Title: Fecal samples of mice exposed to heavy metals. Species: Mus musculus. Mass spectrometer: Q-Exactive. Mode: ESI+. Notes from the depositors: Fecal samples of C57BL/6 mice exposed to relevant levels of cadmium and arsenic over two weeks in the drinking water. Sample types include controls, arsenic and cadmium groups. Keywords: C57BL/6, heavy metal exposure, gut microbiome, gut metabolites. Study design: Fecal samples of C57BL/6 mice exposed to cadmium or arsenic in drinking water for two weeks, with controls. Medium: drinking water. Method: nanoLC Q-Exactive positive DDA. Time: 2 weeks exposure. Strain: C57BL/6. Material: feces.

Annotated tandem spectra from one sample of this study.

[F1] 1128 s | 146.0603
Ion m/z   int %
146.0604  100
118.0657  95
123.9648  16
Composition C9H8NO+; not identified further. Estimated probability 1.00.
Assigned peaks: 118.0657: C8H8N+ (loss of CO); 146.0604: C9H8NO+ (precursor)

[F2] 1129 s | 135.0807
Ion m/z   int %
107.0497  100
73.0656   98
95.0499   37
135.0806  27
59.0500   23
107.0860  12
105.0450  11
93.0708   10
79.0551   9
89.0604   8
Composition C9H11O+; not identified further. Estimated probability 1.00.
Assigned peaks: 59.0500: C3H7O+ (loss of C6H4); 79.0551: C6H7+ (loss of C3H4O); 93.0708: C7H9+ (loss of C2H2O); 95.0499: C6H7O+ (loss of C3H4); 107.0497: C7H7O+ (loss of C2H4); 107.0860: C8H11+ (loss of CO); 135.0806: C9H11O+ (precursor)

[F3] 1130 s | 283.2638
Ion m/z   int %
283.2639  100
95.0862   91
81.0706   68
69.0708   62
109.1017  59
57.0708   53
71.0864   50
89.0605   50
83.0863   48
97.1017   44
Composition C18H35O2+; not identified further. Estimated probability 1.00.
Assigned peaks: 57.0708: C4H9+; 69.0708: C5H9+; 71.0864: C5H11+; 81.0706: C6H9+; 83.0863: C6H11+; 95.0862: C7H11+; 97.1017: C7H13+; 109.1017: C8H13+; 283.2639: C18H35O2+ (precursor)

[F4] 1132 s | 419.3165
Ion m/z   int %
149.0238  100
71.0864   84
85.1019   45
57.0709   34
Formula C26H42O4 ([M+H]+), rings plus double bonds: 6. No structure assigned.
Assigned peaks: 57.0709: C4H9+; 71.0864: C5H11+; 85.1019: C6H13+; 149.0238: C8H5O3+

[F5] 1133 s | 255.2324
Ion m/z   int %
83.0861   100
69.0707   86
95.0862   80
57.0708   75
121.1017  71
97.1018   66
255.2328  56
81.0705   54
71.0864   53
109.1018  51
Composition C16H31O2+; not identified further. Estimated probability 1.00.
Assigned peaks: 57.0708: C4H9+; 69.0707: C5H9+; 71.0864: C5H11+; 81.0705: C6H9+; 83.0861: C6H11+; 95.0862: C7H11+; 97.1018: C7H13+; 109.1018: C8H13+; 121.1017: C9H13+; 255.2328: C16H31O2+ (precursor)

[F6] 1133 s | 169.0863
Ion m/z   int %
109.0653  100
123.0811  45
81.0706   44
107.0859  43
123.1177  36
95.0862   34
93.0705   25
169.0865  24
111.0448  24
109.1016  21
Composition C9H13O3+; not identified further. Estimated probability 0.99.
Assigned peaks: 81.0706: C6H9+ (loss of C3H4O3); 93.0705: C7H9+ (loss of C2H4O3); 95.0862: C7H11+ (loss of C2H2O3); 107.0859: C8H11+ (loss of CH2O3); 109.0653: C7H9O+ (loss of C2H4O2); 111.0448: C6H7O2+ (loss of C3H6O); 123.0811: C8H11O+ (loss of CH2O2); 169.0865: C9H13O3+ (precursor)

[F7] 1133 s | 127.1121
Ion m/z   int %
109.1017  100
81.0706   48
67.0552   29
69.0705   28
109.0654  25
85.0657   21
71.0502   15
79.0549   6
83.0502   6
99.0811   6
Likely formula C8H14O ([M+H]+, ion C8H15O+). Estimated probability 0.86.
Assigned peaks: 67.0552: C5H7+ (loss of C3H8O); 69.0705: C5H9+ (loss of C3H6O); 71.0502: C4H7O+ (loss of C4H8); 79.0549: C6H7+ (loss of C2H8O); 81.0706: C6H9+ (loss of C2H6O); 83.0502: C5H7O+ (loss of C3H8); 85.0657: C5H9O+ (loss of C3H6); 99.0811: C6H11O+ (loss of C2H4); 109.1017: C8H13+ (loss of H2O)

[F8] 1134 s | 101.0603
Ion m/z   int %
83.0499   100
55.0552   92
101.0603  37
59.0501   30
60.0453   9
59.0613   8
Composition C5H9O2+; not identified further. Likely class: Lactones. Estimated probability 1.00.
Assigned peaks: 55.0552: C4H7+ (loss of CH2O2); 59.0501: C3H7O+ (loss of C2H2O); 83.0499: C5H7O+ (loss of H2O); 101.0603: C5H9O2+ (precursor)

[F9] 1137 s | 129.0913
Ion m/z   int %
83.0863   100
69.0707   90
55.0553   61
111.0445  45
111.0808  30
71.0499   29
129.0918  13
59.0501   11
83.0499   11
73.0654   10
Likely formula C7H12O2 ([M+H]+, ion C7H13O2+). Estimated probability 0.89.
Assigned peaks: 55.0553: C4H7+ (loss of C3H6O2); 59.0501: C3H7O+ (loss of C4H6O); 69.0707: C5H9+ (loss of C2H4O2); 71.0499: C4H7O+ (loss of C3H6O); 73.0654: C4H9O+ (loss of C3H4O); 83.0499: C5H7O+ (loss of C2H6O); 83.0863: C6H11+ (loss of CH2O2); 111.0808: C7H11O+ (loss of H2O); 129.0918: C7H13O2+ (precursor)

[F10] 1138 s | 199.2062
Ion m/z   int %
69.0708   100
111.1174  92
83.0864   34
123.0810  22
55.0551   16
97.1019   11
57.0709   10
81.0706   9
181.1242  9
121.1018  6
Likely formula C13H26O ([M+H]+, ion C13H27O+). Estimated probability 0.95.
Assigned peaks: 55.0551: C4H7+; 57.0709: C4H9+; 69.0708: C5H9+; 81.0706: C6H9+; 83.0864: C6H11+; 97.1019: C7H13+; 111.1174: C8H15+ (loss of C5H12O)

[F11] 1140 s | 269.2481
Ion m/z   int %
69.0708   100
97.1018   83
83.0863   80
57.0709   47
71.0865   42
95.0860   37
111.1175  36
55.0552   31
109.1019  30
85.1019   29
Composition C17H33O2+; not identified further. Estimated probability 1.00.
Assigned peaks: 55.0552: C4H7+; 57.0709: C4H9+; 69.0708: C5H9+; 71.0865: C5H11+; 83.0863: C6H11+; 85.1019: C6H13+; 95.0860: C7H11+; 97.1018: C7H13+; 109.1019: C8H13+; 111.1175: C8H15+

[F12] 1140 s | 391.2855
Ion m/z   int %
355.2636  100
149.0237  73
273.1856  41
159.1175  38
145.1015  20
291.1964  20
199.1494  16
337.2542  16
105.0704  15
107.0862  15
Composition C24H39O4+; not identified further. Likely class: Steroids and steroid derivatives. Estimated probability 1.00.
Assigned peaks: 105.0704: C8H9+; 107.0862: C8H11+; 145.1015: C11H13+; 149.0237: C8H5O3+; 159.1175: C12H15+; 199.1494: C15H19+; 273.1856: C18H25O2+; 291.1964: C18H27O3+; 337.2542: C24H33O+ (loss of 3 H2O); 355.2636: C24H35O2+ (loss of 2 H2O)

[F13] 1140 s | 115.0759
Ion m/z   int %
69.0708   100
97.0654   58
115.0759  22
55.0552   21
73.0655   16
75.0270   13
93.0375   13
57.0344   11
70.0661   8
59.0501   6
Likely formula C6H10O2 ([M+H]+, ion C6H11O2+). Estimated probability 0.98.
Assigned peaks: 55.0552: C4H7+ (loss of C2H4O2); 57.0344: C3H5O+ (loss of C3H6O); 59.0501: C3H7O+ (loss of C3H4O); 69.0708: C5H9+ (loss of CH2O2); 73.0655: C4H9O+ (loss of C2H2O); 97.0654: C6H9O+ (loss of H2O); 115.0759: C6H11O2+ (precursor)
Chance of each structure for C6H10O2 [M+H]+: hex-4-enoic acid, CC=CCCC(=O)O: 7%; 4-methyl-4-pentenoic acid, C=C(C)CCC(=O)O: 5%; Hexane-2,5-dione, CC(=O)CCC(C)=O: 5%; not listed: 83%

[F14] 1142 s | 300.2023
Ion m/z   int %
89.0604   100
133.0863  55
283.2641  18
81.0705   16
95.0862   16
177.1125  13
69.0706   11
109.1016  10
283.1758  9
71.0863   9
Best structure, with high confidence: Hexaethylene glycol, OCCOCCOCCOCCOCCOCCO (C12H26O7, [M+NH4]+). Likely class: Organooxygen compounds. Estimated probability 0.90.
Assigned peaks: 69.0706: C5H9+; 71.0863: C5H11+; 81.0705: C6H9+; 89.0604: C4H9O2+; 95.0862: C7H11+; 109.1016: C8H13+; 133.0863: C6H13O3+; 283.1758: C12H27O7+ (loss of NH3)
Chance of each structure for C12H26O7 [M+NH4]+: Hexaethylene glycol, OCCOCCOCCOCCOCCOCCO: 90%; not listed: 10%

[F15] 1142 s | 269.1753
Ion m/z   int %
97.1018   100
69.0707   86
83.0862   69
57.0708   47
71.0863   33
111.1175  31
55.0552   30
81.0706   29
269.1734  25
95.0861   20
Composition C15H25O4+; not identified further. Estimated probability 0.99.
Assigned peaks: 55.0552: C4H7+; 57.0708: C4H9+; 69.0707: C5H9+; 71.0863: C5H11+; 81.0706: C6H9+; 83.0862: C6H11+; 95.0861: C7H11+; 97.1018: C7H13+; 111.1175: C8H15+; 269.1734: C15H25O4+ (precursor)

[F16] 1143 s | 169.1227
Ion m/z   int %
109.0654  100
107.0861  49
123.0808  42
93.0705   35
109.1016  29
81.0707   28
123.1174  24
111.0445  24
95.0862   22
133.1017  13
Composition C10H17O2+; not identified further. Estimated probability 1.00.
Assigned peaks: 81.0707: C6H9+ (loss of C4H8O2); 93.0705: C7H9+ (loss of C3H8O2); 95.0862: C7H11+ (loss of C3H6O2); 107.0861: C8H11+ (loss of C2H6O2); 109.0654: C7H9O+ (loss of C3H8O); 109.1016: C8H13+ (loss of C2H4O2); 111.0445: C6H7O2+ (loss of C4H10); 123.0808: C8H11O+ (loss of C2H6O); 123.1174: C9H15+ (loss of CH2O2); 133.1017: C10H13+ (loss of 2 H2O)

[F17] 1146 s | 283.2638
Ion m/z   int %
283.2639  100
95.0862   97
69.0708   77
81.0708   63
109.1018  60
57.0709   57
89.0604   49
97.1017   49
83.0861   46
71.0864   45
Composition C18H35O2+; not identified further. Estimated probability 1.00.
Assigned peaks: 57.0709: C4H9+; 69.0708: C5H9+; 71.0864: C5H11+; 81.0708: C6H9+; 83.0861: C6H11+; 95.0862: C7H11+; 97.1017: C7H13+; 109.1018: C8H13+; 283.2639: C18H35O2+ (precursor)

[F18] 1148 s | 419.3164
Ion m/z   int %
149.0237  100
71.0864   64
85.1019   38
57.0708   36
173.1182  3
Ion C26H43O4+; neutral C26H42O4, RDBE 6; structure open.
Assigned peaks: 57.0708: C4H9+; 71.0864: C5H11+; 85.1019: C6H13+; 149.0237: C8H5O3+

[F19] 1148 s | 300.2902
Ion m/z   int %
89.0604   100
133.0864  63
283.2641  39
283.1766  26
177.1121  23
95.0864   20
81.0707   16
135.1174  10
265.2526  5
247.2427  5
Composition C18H38NO2+; not identified further. Estimated probability 1.00.
Assigned peaks: 81.0707: C6H9+; 95.0864: C7H11+; 135.1174: C10H15+; 247.2427: C18H31+ (loss of 2 H2O + NH3); 265.2526: C18H33O+ (loss of H2O + NH3); 283.2641: C18H35O2+ (loss of NH3)

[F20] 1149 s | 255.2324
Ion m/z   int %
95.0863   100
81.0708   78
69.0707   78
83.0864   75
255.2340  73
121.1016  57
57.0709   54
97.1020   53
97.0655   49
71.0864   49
Composition C16H31O2+; not identified further. Estimated probability 1.00.
Assigned peaks: 57.0709: C4H9+; 69.0707: C5H9+; 71.0864: C5H11+; 81.0708: C6H9+; 83.0864: C6H11+; 95.0863: C7H11+; 97.0655: C6H9O+; 97.1020: C7H13+; 121.1016: C9H13+; 255.2340: C16H31O2+ (precursor)

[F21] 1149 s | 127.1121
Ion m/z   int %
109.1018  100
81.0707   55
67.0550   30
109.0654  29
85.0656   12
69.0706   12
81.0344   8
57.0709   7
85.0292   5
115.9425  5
Likely formula C8H14O ([M+H]+, ion C8H15O+). Estimated probability 0.92.
Assigned peaks: 57.0709: C4H9+ (loss of C4H6O); 67.0550: C5H7+ (loss of C3H8O); 69.0706: C5H9+ (loss of C3H6O); 81.0707: C6H9+ (loss of C2H6O); 85.0656: C5H9O+ (loss of C3H6); 109.1018: C8H13+ (loss of H2O)

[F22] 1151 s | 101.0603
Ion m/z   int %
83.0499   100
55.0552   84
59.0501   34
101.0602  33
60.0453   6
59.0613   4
Composition C5H9O2+; not identified further. Likely class: Lactones. Estimated probability 1.00.
Assigned peaks: 55.0552: C4H7+ (loss of CH2O2); 59.0501: C3H7O+ (loss of C2H2O); 83.0499: C5H7O+ (loss of H2O); 101.0602: C5H9O2+ (precursor)

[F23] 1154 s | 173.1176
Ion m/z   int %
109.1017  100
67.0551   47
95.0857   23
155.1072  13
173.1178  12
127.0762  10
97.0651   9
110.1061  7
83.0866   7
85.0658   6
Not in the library, but it fragments like FA 9:2 offset by +18.0106 = +H2O. That gives C9H17O3+. The formula is firmer than the structure.
Assigned peaks: 67.0551: C5H7+; 83.0866: C6H11+ (loss of C3H6O3); 85.0658: C5H9O+ (loss of C4H8O2); 95.0857: C7H11+ (loss of C2H6O3); 97.0651: C6H9O+ (loss of C3H8O2); 109.1017: C8H13+ (loss of CH2O2 + H2O); 127.0762: C7H11O2+ (loss of C2H6O); 155.1072: C9H15O2+ (loss of H2O); 173.1178: C9H17O3+ (precursor)

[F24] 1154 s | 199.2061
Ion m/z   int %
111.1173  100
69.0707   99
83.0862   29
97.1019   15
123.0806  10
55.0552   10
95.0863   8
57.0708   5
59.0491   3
Likely formula C13H26O ([M+H]+, ion C13H27O+). Estimated probability 0.96.
Assigned peaks: 55.0552: C4H7+; 57.0708: C4H9+; 69.0707: C5H9+; 83.0862: C6H11+; 95.0863: C7H11+; 97.1019: C7H13+; 111.1173: C8H15+ (loss of C5H12O)

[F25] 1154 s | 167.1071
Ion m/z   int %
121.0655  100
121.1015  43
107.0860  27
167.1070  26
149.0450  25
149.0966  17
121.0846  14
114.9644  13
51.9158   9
Composition C10H15O2+; not identified further. Estimated probability 1.00.
Assigned peaks: 107.0860: C8H11+ (loss of C2H4O2); 121.0655: C8H9O+ (loss of C2H6O); 121.1015: C9H13+ (loss of CH2O2); 149.0966: C10H13O+ (loss of H2O); 167.1070: C10H15O2+ (precursor)

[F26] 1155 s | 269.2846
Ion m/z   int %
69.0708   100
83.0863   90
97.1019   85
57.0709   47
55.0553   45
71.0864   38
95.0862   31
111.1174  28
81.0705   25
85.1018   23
Composition C18H37O+; not identified further. Estimated probability 1.00.
Assigned peaks: 55.0553: C4H7+; 57.0709: C4H9+; 69.0708: C5H9+; 71.0864: C5H11+; 81.0705: C6H9+; 83.0863: C6H11+; 85.1018: C6H13+; 95.0862: C7H11+; 97.1019: C7H13+; 111.1174: C8H15+

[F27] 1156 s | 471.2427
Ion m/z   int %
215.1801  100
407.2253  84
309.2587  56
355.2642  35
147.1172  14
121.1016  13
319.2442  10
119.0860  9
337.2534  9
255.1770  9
Composition C24H39O7S+; not identified further. Likely class: Steroids and steroid derivatives. Estimated probability 0.92.
Assigned peaks: 119.0860: C9H11+; 121.1016: C9H13+; 147.1172: C11H15+; 215.1801: C16H23+; 309.2587: C23H33+; 407.2253: C23H35O4S+ (loss of CH2O2 + H2O)
Chance of each structure for C24H38O7S [M+H]+: CC(CCC(=O)O)C1CCC2C3CCC4CC(OS(=O)(=O)O)CCC4(C)C3CC(=O)C12C (in silico): 13%; not listed: 87%

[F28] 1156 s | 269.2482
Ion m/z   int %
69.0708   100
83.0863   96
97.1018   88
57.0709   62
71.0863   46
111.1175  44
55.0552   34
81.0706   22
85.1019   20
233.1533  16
Composition C17H33O2+; not identified further. Estimated probability 1.00.
Assigned peaks: 55.0552: C4H7+; 57.0709: C4H9+; 69.0708: C5H9+; 71.0863: C5H11+; 81.0706: C6H9+; 83.0863: C6H11+; 85.1019: C6H13+; 97.1018: C7H13+; 111.1175: C8H15+
Chance of each structure: [(Z)-pentadec-11-enyl] acetate, CCCC=CCCCCCCCCCCOC(C)=O as [M+H]+: 9%; CCCCCCCCCCCCCC(O)COC(C)=O as [M+H-H2O]+ (in silico): 4%; not listed: 87%

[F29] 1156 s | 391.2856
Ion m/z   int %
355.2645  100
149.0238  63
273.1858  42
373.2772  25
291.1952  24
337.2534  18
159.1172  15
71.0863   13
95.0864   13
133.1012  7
Composition C24H39O4+; not identified further. Estimated probability 1.00.
Assigned peaks: 71.0863: C5H11+; 95.0864: C7H11+; 133.1012: C10H13+; 149.0238: C8H5O3+; 159.1172: C12H15+; 273.1858: C18H25O2+; 337.2534: C24H33O+ (loss of 3 H2O); 355.2645: C24H35O2+ (loss of 2 H2O); 373.2772: C24H37O3+ (loss of H2O)

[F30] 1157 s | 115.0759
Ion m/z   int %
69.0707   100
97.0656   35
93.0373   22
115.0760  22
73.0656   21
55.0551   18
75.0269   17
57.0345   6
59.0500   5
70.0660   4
Likely formula C6H10O2 ([M+H]+, ion C6H11O2+). Estimated probability 0.98.
Assigned peaks: 55.0551: C4H7+ (loss of C2H4O2); 57.0345: C3H5O+ (loss of C3H6O); 59.0500: C3H7O+ (loss of C3H4O); 69.0707: C5H9+ (loss of CH2O2); 73.0656: C4H9O+ (loss of C2H2O); 97.0656: C6H9O+ (loss of H2O); 115.0760: C6H11O2+ (precursor)
Chance of each structure for C6H10O2 [M+H]+: hex-4-enoic acid, CC=CCCC(=O)O: 7%; 4-methyl-4-pentenoic acid, C=C(C)CCC(=O)O: 5%; Hexane-2,5-dione, CC(=O)CCC(C)=O: 5%; not listed: 83%
